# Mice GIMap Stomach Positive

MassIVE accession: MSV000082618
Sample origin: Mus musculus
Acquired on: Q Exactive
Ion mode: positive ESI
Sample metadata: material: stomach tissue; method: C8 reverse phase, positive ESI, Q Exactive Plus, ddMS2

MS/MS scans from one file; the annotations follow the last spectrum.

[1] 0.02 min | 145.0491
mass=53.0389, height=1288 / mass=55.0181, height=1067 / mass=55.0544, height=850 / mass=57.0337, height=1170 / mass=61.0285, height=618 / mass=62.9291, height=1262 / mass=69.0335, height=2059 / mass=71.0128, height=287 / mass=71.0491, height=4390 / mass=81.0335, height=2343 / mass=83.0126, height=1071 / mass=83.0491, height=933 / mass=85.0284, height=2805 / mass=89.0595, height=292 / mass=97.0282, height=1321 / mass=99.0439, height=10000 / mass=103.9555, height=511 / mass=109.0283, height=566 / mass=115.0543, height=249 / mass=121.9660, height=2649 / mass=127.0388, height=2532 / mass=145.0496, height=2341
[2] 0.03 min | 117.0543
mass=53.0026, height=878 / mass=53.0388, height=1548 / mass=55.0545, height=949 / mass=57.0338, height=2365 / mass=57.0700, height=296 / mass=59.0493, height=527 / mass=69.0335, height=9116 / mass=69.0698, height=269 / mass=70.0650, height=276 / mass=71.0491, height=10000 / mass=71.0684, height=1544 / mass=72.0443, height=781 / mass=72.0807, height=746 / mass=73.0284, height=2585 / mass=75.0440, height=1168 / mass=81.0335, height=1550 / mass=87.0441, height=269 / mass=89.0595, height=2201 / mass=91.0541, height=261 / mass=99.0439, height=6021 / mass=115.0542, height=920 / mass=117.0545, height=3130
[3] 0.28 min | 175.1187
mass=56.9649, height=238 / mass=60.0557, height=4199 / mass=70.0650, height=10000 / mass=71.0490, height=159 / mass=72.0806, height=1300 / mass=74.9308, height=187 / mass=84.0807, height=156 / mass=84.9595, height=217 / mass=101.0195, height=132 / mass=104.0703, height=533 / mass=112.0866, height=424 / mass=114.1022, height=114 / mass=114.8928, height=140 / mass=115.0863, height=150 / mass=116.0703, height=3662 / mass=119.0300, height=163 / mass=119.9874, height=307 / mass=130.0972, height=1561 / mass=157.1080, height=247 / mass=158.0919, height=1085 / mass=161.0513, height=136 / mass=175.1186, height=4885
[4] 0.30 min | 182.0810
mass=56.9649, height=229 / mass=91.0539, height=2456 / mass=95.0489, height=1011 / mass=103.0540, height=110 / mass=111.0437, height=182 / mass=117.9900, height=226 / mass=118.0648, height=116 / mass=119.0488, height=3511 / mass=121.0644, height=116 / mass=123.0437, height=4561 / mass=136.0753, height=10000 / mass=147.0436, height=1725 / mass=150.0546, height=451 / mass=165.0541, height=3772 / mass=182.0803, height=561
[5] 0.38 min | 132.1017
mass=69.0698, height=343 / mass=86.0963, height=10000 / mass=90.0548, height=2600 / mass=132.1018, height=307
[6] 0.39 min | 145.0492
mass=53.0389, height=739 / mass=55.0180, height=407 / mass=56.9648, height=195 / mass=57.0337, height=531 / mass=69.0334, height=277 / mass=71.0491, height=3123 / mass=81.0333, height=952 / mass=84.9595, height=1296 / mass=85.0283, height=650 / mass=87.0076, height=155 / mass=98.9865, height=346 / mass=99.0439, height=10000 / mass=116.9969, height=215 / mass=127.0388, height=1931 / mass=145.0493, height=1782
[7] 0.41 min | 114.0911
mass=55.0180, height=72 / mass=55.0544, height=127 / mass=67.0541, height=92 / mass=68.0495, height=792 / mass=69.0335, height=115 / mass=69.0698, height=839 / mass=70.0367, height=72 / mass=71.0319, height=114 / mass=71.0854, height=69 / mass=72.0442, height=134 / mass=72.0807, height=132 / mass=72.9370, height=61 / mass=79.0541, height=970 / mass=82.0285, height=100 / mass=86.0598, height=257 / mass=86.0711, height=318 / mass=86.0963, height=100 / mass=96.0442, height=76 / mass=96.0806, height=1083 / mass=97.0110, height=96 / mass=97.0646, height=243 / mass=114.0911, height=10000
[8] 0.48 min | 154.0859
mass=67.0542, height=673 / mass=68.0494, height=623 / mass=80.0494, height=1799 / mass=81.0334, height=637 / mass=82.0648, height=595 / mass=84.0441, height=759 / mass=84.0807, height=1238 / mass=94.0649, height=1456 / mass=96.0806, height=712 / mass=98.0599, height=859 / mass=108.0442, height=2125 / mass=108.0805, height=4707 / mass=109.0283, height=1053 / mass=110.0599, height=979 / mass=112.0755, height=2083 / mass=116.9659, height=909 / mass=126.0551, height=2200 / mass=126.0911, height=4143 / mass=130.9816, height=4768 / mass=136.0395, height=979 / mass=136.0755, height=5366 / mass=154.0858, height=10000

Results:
1 (145.0491): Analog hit: Monomethyl glutaric acid | COC(=O)CCCC(=O)O | [M+H-H2O]+ | delta +15.9949 | +O. That gives C6H9O4+. The link is tentative.
2 (117.0543): Level 3: related to the [M+H-H2O]+ ion of Monomethyl glutaric acid, COC(=O)CCCC(=O)O, with -C (-12.0000 Da). Ion formula C5H9O3+. The formula is firmer than the structure.
3 (175.1187): [M+H]+, C6H14N4O2, N=C(N)NCCCC(N)C(=O)O, Arginine [level 2]. (Organic acids and derivatives / Carboxylic acids and derivatives)
4 (182.0810): Composition C9H12NO3+; not identified further. Likely class: Carboxylic acids and derivatives.
5 (132.1017): Likely formula C6H13NO2 ([M+H]+, ion C6H14NO2+). Likely class: Carboxylic acids and derivatives.
Possible structures for C6H13NO2 [M+H]+ (probability): 0.24 Leucine, CC(C)CC(N)C(=O)O; 0.06 Isoleucine, CCC(C)C(N)C(=O)O; 0.70 none of these
6 (145.0492): Composition C6H9O4+; not identified further.
7 (114.0911): Composition C6H12NO+; not identified further.
8 (154.0859): Composition C8H12NO2+; not identified further.
